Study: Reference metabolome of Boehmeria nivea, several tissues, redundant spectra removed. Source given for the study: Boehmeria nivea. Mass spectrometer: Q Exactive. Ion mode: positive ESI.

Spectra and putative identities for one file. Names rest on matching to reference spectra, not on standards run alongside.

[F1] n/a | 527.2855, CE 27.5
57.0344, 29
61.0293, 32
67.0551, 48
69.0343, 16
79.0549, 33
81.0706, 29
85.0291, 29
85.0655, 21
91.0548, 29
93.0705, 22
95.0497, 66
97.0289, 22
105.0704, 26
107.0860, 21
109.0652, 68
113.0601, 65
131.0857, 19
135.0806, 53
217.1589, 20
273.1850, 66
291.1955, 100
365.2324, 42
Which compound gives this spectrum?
Ion formula C27H43O10+; adduct and structure open. Estimated probability 0.94.
Annotated peaks: 57.0344 = C3H5O+ | 61.0293 = C2H5O2+ | 67.0551 = C5H7+ | 69.0343 = C4H5O+ | 79.0549 = C6H7+ | 81.0706 = C6H9+ | 85.0291 = C4H5O2+ | 85.0655 = C5H9O+ | 91.0548 = C7H7+ | 93.0705 = C7H9+ | 95.0497 = C6H7O+ | 97.0289 = C5H5O2+ | 105.0704 = C8H9+ | 107.0860 = C8H11+ | 109.0652 = C7H9O+ | 113.0601 = C6H9O2+ | 131.0857 = C10H11+ | 135.0806 = C9H11O+ | 217.1589 = C15H21O+ | 273.1850 = C18H25O2+ | 291.1955 = C18H27O3+ | 365.2324 = C21H33O5+

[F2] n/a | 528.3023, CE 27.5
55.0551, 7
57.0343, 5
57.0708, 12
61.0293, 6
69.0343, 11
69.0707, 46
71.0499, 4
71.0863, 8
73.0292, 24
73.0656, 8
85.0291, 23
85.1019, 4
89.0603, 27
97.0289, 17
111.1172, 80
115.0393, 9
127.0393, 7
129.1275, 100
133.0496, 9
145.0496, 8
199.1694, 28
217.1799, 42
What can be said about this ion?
Likely formula C23H42O12 ([M+NH4]+, ion C23H46NO12+). Estimated probability 0.95.
Annotated peaks: 55.0551 = C4H7+ | 57.0343 = C3H5O+ | 57.0708 = C4H9+ | 61.0293 = C2H5O2+ | 69.0343 = C4H5O+ | 69.0707 = C5H9+ | 71.0499 = C4H7O+ | 71.0863 = C5H11+ | 73.0292 = C3H5O2+ | 73.0656 = C4H9O+ | 85.0291 = C4H5O2+ | 85.1019 = C6H13+ | 89.0603 = C4H9O2+ | 97.0289 = C5H5O2+ | 111.1172 = C8H15+ | 115.0393 = C5H7O3+ | 127.0393 = C6H7O3+ | 129.1275 = C8H17O+ | 133.0496 = C5H9O4+ | 145.0496 = C6H9O4+ | 199.1694 = C12H23O2+ | 217.1799 = C12H25O3+

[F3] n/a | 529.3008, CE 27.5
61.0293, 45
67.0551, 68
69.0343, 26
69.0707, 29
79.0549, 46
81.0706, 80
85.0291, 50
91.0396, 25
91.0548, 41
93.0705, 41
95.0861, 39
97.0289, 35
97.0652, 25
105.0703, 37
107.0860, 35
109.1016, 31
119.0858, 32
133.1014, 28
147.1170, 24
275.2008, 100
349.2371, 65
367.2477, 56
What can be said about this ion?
Ion formula C27H45O10+; adduct and structure open. Estimated probability 0.95.
Candidates for C27H44O10 [M+H]+, with the chance of each: CCC=CCC1C(=O)C=CC1CCCCCCCC(=O)OCC(O)COC1OC(CO)C(O)C(O)C1O 11% | other 89%
Annotated peaks: 61.0293 = C2H5O2+ | 67.0551 = C5H7+ | 69.0343 = C4H5O+ | 69.0707 = C5H9+ | 79.0549 = C6H7+ | 81.0706 = C6H9+ | 85.0291 = C4H5O2+ | 91.0396 = C3H7O3+ | 91.0548 = C7H7+ | 93.0705 = C7H9+ | 95.0861 = C7H11+ | 97.0289 = C5H5O2+ | 97.0652 = C6H9O+ | 105.0703 = C8H9+ | 107.0860 = C8H11+ | 109.1016 = C8H13+ | 119.0858 = C9H11+ | 133.1014 = C10H13+ | 147.1170 = C11H15+ | 275.2008 = C18H27O2+

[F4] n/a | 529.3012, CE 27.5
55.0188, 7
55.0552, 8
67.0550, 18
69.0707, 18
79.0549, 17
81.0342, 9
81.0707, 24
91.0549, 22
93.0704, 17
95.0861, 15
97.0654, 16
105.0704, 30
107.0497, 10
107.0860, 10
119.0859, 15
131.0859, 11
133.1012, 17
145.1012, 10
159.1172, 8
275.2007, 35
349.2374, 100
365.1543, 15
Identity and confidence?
Ion formula C27H45O10+; adduct and structure open. Estimated probability 0.95.
Candidates for C27H44O10 [M+H]+, with the chance of each: CCC=CCC1C(=O)C=CC1CCCCCCCC(=O)OCC(O)COC1OC(CO)C(O)C(O)C1O 11% | other 89%
Annotated peaks: 55.0188 = C3H3O+ | 55.0552 = C4H7+ | 67.0550 = C5H7+ | 69.0707 = C5H9+ | 79.0549 = C6H7+ | 81.0342 = C5H5O+ | 81.0707 = C6H9+ | 91.0549 = C7H7+ | 93.0704 = C7H9+ | 95.0861 = C7H11+ | 97.0654 = C6H9O+ | 105.0704 = C8H9+ | 107.0497 = C7H7O+ | 107.0860 = C8H11+ | 119.0859 = C9H11+ | 131.0859 = C10H11+ | 133.1012 = C10H13+ | 145.1012 = C11H13+ | 159.1172 = C12H15+ | 275.2007 = C18H27O2+ | 349.2374 = C21H33O4+

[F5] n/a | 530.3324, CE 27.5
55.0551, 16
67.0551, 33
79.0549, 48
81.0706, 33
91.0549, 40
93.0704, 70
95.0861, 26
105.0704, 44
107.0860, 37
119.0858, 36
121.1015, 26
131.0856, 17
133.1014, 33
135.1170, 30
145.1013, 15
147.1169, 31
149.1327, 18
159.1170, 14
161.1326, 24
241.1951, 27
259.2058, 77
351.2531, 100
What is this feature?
Likely formula C27H44O9 ([M+NH4]+, ion C27H48NO9+). Estimated probability 0.94.
Annotated peaks: 55.0551 = C4H7+ | 67.0551 = C5H7+ | 79.0549 = C6H7+ | 81.0706 = C6H9+ | 91.0549 = C7H7+ | 93.0704 = C7H9+ | 95.0861 = C7H11+ | 105.0704 = C8H9+ | 107.0860 = C8H11+ | 119.0858 = C9H11+ | 121.1015 = C9H13+ | 131.0856 = C10H11+ | 133.1014 = C10H13+ | 135.1170 = C10H15+ | 145.1013 = C11H13+ | 147.1169 = C11H15+ | 149.1327 = C11H17+ | 159.1170 = C12H15+ | 161.1326 = C12H17+ | 241.1951 = C18H25+ | 259.2058 = C18H27O+ | 351.2531 = C21H35O4+

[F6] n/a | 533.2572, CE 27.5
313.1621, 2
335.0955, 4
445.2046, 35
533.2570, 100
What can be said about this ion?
Likely formula C23H42O12 ([M+Na]+, ion C23H42NaO12+). Estimated probability 0.97.
Annotated peaks: 313.1621 = C14H26NaO6+ | 335.0955 = C11H20NaO10+ | 445.2046 = C19H34NaO10+ loss of C4H8O2 | 533.2570 = C23H42NaO12+ (precursor)

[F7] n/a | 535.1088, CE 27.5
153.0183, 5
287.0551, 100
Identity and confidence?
Ion formula C24H23O14+; adduct and structure open. Likely class: Flavonoids. Estimated probability 1.00.
Annotated peaks: 153.0183 = C7H5O4+ | 287.0551 = C15H11O6+

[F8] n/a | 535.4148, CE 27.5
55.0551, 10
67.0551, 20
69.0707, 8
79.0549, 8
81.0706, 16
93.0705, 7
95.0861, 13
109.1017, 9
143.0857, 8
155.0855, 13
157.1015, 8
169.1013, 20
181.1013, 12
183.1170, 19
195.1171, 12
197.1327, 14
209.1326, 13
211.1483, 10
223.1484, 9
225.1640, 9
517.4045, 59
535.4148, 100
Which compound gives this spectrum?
Ion formula C36H55O3+; adduct and structure open. Estimated probability 0.99.
Annotated peaks: 55.0551 = C4H7+ | 67.0551 = C5H7+ | 69.0707 = C5H9+ | 79.0549 = C6H7+ | 81.0706 = C6H9+ | 93.0705 = C7H9+ | 95.0861 = C7H11+ | 109.1017 = C8H13+ | 143.0857 = C11H11+ | 155.0855 = C12H11+ | 157.1015 = C12H13+ | 169.1013 = C13H13+ | 181.1013 = C14H13+ | 183.1170 = C14H15+ | 195.1171 = C15H15+ | 197.1327 = C15H17+ | 209.1326 = C16H17+ | 211.1483 = C16H19+ | 223.1484 = C17H19+ | 225.1640 = C17H21+ | 517.4045 = C36H53O2+ loss of H2O | 535.4148 = C36H55O3+ (precursor)

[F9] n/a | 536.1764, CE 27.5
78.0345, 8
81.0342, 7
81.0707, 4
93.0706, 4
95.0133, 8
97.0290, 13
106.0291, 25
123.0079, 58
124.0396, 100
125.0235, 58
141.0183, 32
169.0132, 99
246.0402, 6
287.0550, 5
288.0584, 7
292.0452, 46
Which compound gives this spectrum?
Ion formula probably C25H30NO12+. Estimated probability 0.90.
Annotated peaks: 78.0345 = C5H4N+ | 81.0342 = C5H5O+ | 81.0707 = C6H9+ | 93.0706 = C7H9+ | 95.0133 = C5H3O2+ | 97.0290 = C5H5O2+ | 106.0291 = C6H4NO+ | 124.0396 = C6H6NO2+ | 125.0235 = C6H5O3+ | 141.0183 = C6H5O4+ | 169.0132 = C7H5O5+ | 246.0402 = C12H8NO5+ | 287.0550 = C15H11O6+ | 292.0452 = C13H10NO7+

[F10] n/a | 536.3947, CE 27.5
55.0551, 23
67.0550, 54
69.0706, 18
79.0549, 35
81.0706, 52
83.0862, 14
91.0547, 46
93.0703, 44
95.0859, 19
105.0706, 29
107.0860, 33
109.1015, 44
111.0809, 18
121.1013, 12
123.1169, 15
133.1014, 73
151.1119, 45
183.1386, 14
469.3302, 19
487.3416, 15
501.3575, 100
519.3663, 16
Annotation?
Likely formula C31H50O6 ([M+NH4]+, ion C31H54NO6+). Estimated probability 0.94.
Annotated peaks: 55.0551 = C4H7+ | 67.0550 = C5H7+ | 69.0706 = C5H9+ | 79.0549 = C6H7+ | 81.0706 = C6H9+ | 83.0862 = C6H11+ | 91.0547 = C7H7+ | 93.0703 = C7H9+ | 95.0859 = C7H11+ | 105.0706 = C8H9+ | 107.0860 = C8H11+ | 109.1015 = C8H13+ | 111.0809 = C7H11O+ | 121.1013 = C9H13+ | 123.1169 = C9H15+ | 133.1014 = C10H13+ | 151.1119 = C10H15O+ | 183.1386 = C11H19O2+ | 501.3575 = C31H49O5+ loss of H2O + NH3

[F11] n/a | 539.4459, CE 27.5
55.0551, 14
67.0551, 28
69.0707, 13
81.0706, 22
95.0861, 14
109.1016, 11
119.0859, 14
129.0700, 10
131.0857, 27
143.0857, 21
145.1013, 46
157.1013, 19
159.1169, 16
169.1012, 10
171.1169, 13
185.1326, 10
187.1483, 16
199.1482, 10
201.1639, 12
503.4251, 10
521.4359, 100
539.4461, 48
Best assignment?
Ion formula probably C36H59O3+. Estimated probability 0.78.
Annotated peaks: 55.0551 = C4H7+ | 67.0551 = C5H7+ | 69.0707 = C5H9+ | 81.0706 = C6H9+ | 95.0861 = C7H11+ | 109.1016 = C8H13+ | 119.0859 = C9H11+ | 129.0700 = C10H9+ | 131.0857 = C10H11+ | 143.0857 = C11H11+ | 145.1013 = C11H13+ | 157.1013 = C12H13+ | 159.1169 = C12H15+ | 169.1012 = C13H13+ | 171.1169 = C13H15+ | 185.1326 = C14H17+ | 187.1483 = C14H19+ | 199.1482 = C15H19+ | 201.1639 = C15H21+ | 503.4251 = C36H55O+ loss of 2 H2O | 521.4359 = C36H57O2+ loss of H2O | 539.4461 = C36H59O3+ (precursor)

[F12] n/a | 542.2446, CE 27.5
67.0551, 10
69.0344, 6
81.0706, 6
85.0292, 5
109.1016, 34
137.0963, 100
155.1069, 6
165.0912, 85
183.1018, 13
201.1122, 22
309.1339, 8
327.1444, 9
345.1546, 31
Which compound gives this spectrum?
Likely formula C22H36O14 ([M+NH4]+, ion C22H40NO14+). Estimated probability 0.99.
Annotated peaks: 67.0551 = C5H7+ | 69.0344 = C4H5O+ | 81.0706 = C6H9+ | 85.0292 = C4H5O2+ | 109.1016 = C8H13+ | 137.0963 = C9H13O+ | 155.1069 = C9H15O2+ | 165.0912 = C10H13O2+ | 183.1018 = C10H15O3+ | 201.1122 = C10H17O4+ | 345.1546 = C16H25O8+

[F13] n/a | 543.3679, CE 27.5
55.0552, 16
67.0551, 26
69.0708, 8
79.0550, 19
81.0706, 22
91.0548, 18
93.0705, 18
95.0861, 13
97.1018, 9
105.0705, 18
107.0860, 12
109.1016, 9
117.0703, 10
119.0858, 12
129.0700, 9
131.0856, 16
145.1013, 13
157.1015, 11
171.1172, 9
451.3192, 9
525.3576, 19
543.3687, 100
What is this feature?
Ion formula C33H51O6+; adduct and structure open. Estimated probability 0.98.
Annotated peaks: 55.0552 = C4H7+ | 67.0551 = C5H7+ | 69.0708 = C5H9+ | 79.0550 = C6H7+ | 81.0706 = C6H9+ | 91.0548 = C7H7+ | 93.0705 = C7H9+ | 95.0861 = C7H11+ | 97.1018 = C7H13+ | 105.0705 = C8H9+ | 107.0860 = C8H11+ | 109.1016 = C8H13+ | 117.0703 = C9H9+ | 119.0858 = C9H11+ | 129.0700 = C10H9+ | 131.0856 = C10H11+ | 145.1013 = C11H13+ | 157.1015 = C12H13+ | 171.1172 = C13H15+ | 525.3576 = C33H49O5+ loss of H2O | 543.3687 = C33H51O6+ (precursor)

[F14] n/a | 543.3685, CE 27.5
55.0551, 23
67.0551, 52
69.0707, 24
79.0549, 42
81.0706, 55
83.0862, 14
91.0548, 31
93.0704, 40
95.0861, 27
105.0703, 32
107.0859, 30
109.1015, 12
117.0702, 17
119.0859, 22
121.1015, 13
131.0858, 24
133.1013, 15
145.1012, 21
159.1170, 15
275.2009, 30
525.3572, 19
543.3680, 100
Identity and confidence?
Ion formula C33H51O6+; adduct and structure open. Estimated probability 0.98.
Annotated peaks: 55.0551 = C4H7+ | 67.0551 = C5H7+ | 69.0707 = C5H9+ | 79.0549 = C6H7+ | 81.0706 = C6H9+ | 83.0862 = C6H11+ | 91.0548 = C7H7+ | 93.0704 = C7H9+ | 95.0861 = C7H11+ | 105.0703 = C8H9+ | 107.0859 = C8H11+ | 109.1015 = C8H13+ | 117.0702 = C9H9+ | 119.0859 = C9H11+ | 121.1015 = C9H13+ | 131.0858 = C10H11+ | 133.1013 = C10H13+ | 145.1012 = C11H13+ | 159.1170 = C12H15+ | 275.2009 = C18H27O2+ | 543.3680 = C33H51O6+ (precursor)

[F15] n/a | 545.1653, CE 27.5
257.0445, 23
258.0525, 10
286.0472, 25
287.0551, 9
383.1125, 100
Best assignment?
Ion formula probably C27H29O12+. Estimated probability 0.78.
Annotated peaks: 257.0445 = C14H9O5+ | 258.0525 = C14H10O5+• | 286.0472 = C15H10O6+• | 287.0551 = C15H11O6+ | 383.1125 = C21H19O7+

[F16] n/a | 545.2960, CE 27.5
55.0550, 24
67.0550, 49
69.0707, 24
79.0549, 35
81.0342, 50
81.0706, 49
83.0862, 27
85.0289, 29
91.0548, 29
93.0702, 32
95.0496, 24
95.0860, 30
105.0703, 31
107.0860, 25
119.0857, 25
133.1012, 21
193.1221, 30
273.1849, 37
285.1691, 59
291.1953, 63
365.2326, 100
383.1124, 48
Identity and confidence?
Ion formula C27H45O11+; adduct and structure open. Estimated probability 0.96.
Annotated peaks: 55.0550 = C4H7+ | 67.0550 = C5H7+ | 69.0707 = C5H9+ | 79.0549 = C6H7+ | 81.0342 = C5H5O+ | 81.0706 = C6H9+ | 83.0862 = C6H11+ | 85.0289 = C4H5O2+ | 91.0548 = C7H7+ | 93.0702 = C7H9+ | 95.0496 = C6H7O+ | 95.0860 = C7H11+ | 105.0703 = C8H9+ | 107.0860 = C8H11+ | 119.0857 = C9H11+ | 133.1012 = C10H13+ | 193.1221 = C12H17O2+ | 273.1849 = C18H25O2+ | 365.2326 = C21H33O5+

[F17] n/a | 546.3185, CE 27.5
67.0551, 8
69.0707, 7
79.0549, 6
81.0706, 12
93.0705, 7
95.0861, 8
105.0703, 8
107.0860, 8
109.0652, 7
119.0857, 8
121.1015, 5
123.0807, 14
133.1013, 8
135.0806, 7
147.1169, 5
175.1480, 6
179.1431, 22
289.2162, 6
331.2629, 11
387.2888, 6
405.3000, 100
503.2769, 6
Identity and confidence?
Ion formula C27H49NO8P+; adduct and structure open. Likely class: Glycerophospholipids. Estimated probability 0.96.
Annotated peaks: 67.0551 = C5H7+ | 69.0707 = C5H9+ | 79.0549 = C6H7+ | 81.0706 = C6H9+ | 93.0705 = C7H9+ | 95.0861 = C7H11+ | 105.0703 = C8H9+ | 107.0860 = C8H11+ | 109.0652 = C7H9O+ | 119.0857 = C9H11+ | 121.1015 = C9H13+ | 123.0807 = C8H11O+ | 133.1013 = C10H13+ | 135.0806 = C9H11O+ | 147.1169 = C11H15+ | 175.1480 = C13H19+ | 179.1431 = C12H19O+ | 289.2162 = C19H29O2+ | 405.3000 = C25H41O4+ | 503.2769 = C25H44O8P+ loss of C2H5N

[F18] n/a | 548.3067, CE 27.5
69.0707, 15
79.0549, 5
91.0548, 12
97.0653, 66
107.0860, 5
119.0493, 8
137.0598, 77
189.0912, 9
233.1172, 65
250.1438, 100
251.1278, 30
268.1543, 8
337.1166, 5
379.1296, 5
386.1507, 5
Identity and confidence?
Ion formula C26H46NO11+; adduct and structure open. Estimated probability 0.91.
Annotated peaks: 69.0707 = C5H9+ | 79.0549 = C6H7+ | 91.0548 = C7H7+ | 97.0653 = C6H9O+ | 107.0860 = C8H11+ | 119.0493 = C8H7O+ | 137.0598 = C8H9O2+ | 189.0912 = C12H13O2+ | 233.1172 = C14H17O3+ | 250.1438 = C14H20NO3+ | 251.1278 = C14H19O4+ | 268.1543 = C14H22NO4+

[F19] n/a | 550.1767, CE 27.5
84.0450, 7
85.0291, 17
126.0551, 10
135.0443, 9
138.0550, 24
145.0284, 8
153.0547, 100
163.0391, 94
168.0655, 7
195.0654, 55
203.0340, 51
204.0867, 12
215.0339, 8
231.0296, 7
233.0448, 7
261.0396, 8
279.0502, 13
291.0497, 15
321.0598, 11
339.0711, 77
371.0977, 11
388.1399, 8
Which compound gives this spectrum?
Ion formula C22H32NO15+; adduct and structure open. Estimated probability 0.99.
Annotated peaks: 85.0291 = C4H5O2+ | 135.0443 = C8H7O2+ | 145.0284 = C9H5O2+ | 153.0547 = C8H9O3+ | 163.0391 = C9H7O3+ | 168.0655 = C8H10NO3+ | 195.0654 = C10H11O4+ | 203.0340 = C11H7O4+ | 204.0867 = C8H14NO5+ | 215.0339 = C12H7O4+ | 231.0296 = C12H7O5+ | 233.0448 = C12H9O5+ | 261.0396 = C13H9O6+ | 279.0502 = C13H11O7+ | 339.0711 = C15H15O9+ | 371.0977 = C16H19O10+ | 388.1399 = C20H22NO7+

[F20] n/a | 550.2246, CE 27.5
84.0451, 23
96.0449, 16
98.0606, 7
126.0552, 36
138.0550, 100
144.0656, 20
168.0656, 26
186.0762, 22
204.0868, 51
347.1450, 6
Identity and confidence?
Ion formula C22H36N3O13+; adduct and structure open. Estimated probability 1.00.
Candidates, with the chance of each: (NAG)(NAM)-A, CC(=O)NC1C(OC2C(CO)OC(O)C(NC(C)=O)C2OC(C)C(=O)NC(C)C(=O)O)OC(CO)C(O)C1O as [M+H-H2O]+ 30% | (NAG)(anNAM)-A, CC(=O)NC1C(OC2C3COC(O3)C(NC(C)=O)C2OC(C)C(=O)NC(C)C(=O)O)OC(CO)C(O)C1O as [M+H]+ 10% | other 60%
Annotated peaks: 84.0451 = C4H6NO+ | 96.0449 = C5H6NO+ | 98.0606 = C5H8NO+ | 126.0552 = C6H8NO2+ | 138.0550 = C7H8NO2+ | 144.0656 = C6H10NO3+ | 168.0656 = C8H10NO3+ | 186.0762 = C8H12NO4+ | 204.0868 = C8H14NO5+ | 347.1450 = C14H23N2O8+

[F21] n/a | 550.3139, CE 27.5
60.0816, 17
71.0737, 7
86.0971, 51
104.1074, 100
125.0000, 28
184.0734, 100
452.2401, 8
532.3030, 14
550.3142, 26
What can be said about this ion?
Ion formula C26H49NO9P+; adduct and structure open. Likely class: Glycerophospholipids. Estimated probability 0.93.
Annotated peaks: 60.0816 = C3H10N+ | 86.0971 = C5H12N+ | 104.1074 = C5H14NO+ | 125.0000 = C2H6O4P+ | 184.0734 = C5H15NO4P+ | 550.3142 = C26H49NO9P+ (precursor)

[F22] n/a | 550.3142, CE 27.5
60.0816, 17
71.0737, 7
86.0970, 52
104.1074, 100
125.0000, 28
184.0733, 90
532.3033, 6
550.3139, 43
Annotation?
Ion formula C26H49NO9P+; adduct and structure open. Likely class: Glycerophospholipids. Estimated probability 0.93.
Annotated peaks: 60.0816 = C3H10N+ | 86.0970 = C5H12N+ | 104.1074 = C5H14NO+ | 125.0000 = C2H6O4P+ | 184.0733 = C5H15NO4P+ | 532.3033 = C26H47NO8P+ loss of H2O | 550.3139 = C26H49NO9P+ (precursor)

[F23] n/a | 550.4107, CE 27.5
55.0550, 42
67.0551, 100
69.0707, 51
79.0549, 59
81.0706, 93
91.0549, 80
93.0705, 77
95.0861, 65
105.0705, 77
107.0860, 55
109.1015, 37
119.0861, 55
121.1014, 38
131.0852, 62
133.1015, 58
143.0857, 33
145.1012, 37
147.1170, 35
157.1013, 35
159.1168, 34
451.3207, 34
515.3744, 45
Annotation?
Likely formula C32H52O6 ([M+NH4]+, ion C32H56NO6+). Estimated probability 0.98.
Annotated peaks: 55.0550 = C4H7+ | 67.0551 = C5H7+ | 69.0707 = C5H9+ | 79.0549 = C6H7+ | 81.0706 = C6H9+ | 91.0549 = C7H7+ | 93.0705 = C7H9+ | 95.0861 = C7H11+ | 105.0705 = C8H9+ | 107.0860 = C8H11+ | 109.1015 = C8H13+ | 119.0861 = C9H11+ | 121.1014 = C9H13+ | 131.0852 = C10H11+ | 133.1015 = C10H13+ | 143.0857 = C11H11+ | 145.1012 = C11H13+ | 147.1170 = C11H15+ | 157.1013 = C12H13+ | 159.1168 = C12H15+ | 451.3207 = C30H43O3+ loss of C2H13NO3 | 515.3744 = C32H51O5+ loss of H2O + NH3

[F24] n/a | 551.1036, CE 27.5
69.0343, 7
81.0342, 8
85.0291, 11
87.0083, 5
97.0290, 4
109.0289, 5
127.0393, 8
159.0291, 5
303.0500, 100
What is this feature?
Quercetin 3-O-malonylglucoside, C24H22O15, [M+H]+, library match (level 2). SMILES c12c(O)cc(O)cc1oc(-c1ccc(O)c(O)c1)c(OC1OC(COC(=O)CC(=O)O)C(O)C(O)C1O)c2=O No standard was run, so an isomer is possible. Belongs to Phenylpropanoids and polyketides > Flavonoids.
Annotated peaks: 69.0343 = C4H5O+ | 81.0342 = C5H5O+ | 85.0291 = C4H5O2+ | 87.0083 = C3H3O3+ | 97.0290 = C5H5O2+ | 109.0289 = C6H5O2+ | 127.0393 = C6H7O3+ | 159.0291 = C6H7O5+ | 303.0500 = C15H11O7+

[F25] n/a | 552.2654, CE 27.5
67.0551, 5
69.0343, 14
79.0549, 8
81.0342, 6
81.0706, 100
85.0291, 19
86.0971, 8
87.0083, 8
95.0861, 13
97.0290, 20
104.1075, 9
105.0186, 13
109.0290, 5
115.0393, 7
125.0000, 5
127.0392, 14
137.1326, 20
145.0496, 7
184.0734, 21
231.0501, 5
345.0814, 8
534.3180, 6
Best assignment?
Ion formula C24H42NO13+; adduct and structure open. Likely class: Fatty Acyls. Estimated probability 0.99.
Annotated peaks: 67.0551 = C5H7+ | 69.0343 = C4H5O+ | 79.0549 = C6H7+ | 81.0342 = C5H5O+ | 81.0706 = C6H9+ | 85.0291 = C4H5O2+ | 87.0083 = C3H3O3+ | 95.0861 = C7H11+ | 97.0290 = C5H5O2+ | 105.0186 = C3H5O4+ | 109.0290 = C6H5O2+ | 115.0393 = C5H7O3+ | 127.0392 = C6H7O3+ | 137.1326 = C10H17+ | 145.0496 = C6H9O4+ | 184.0734 = C9H12O4+• | 231.0501 = C9H11O7+
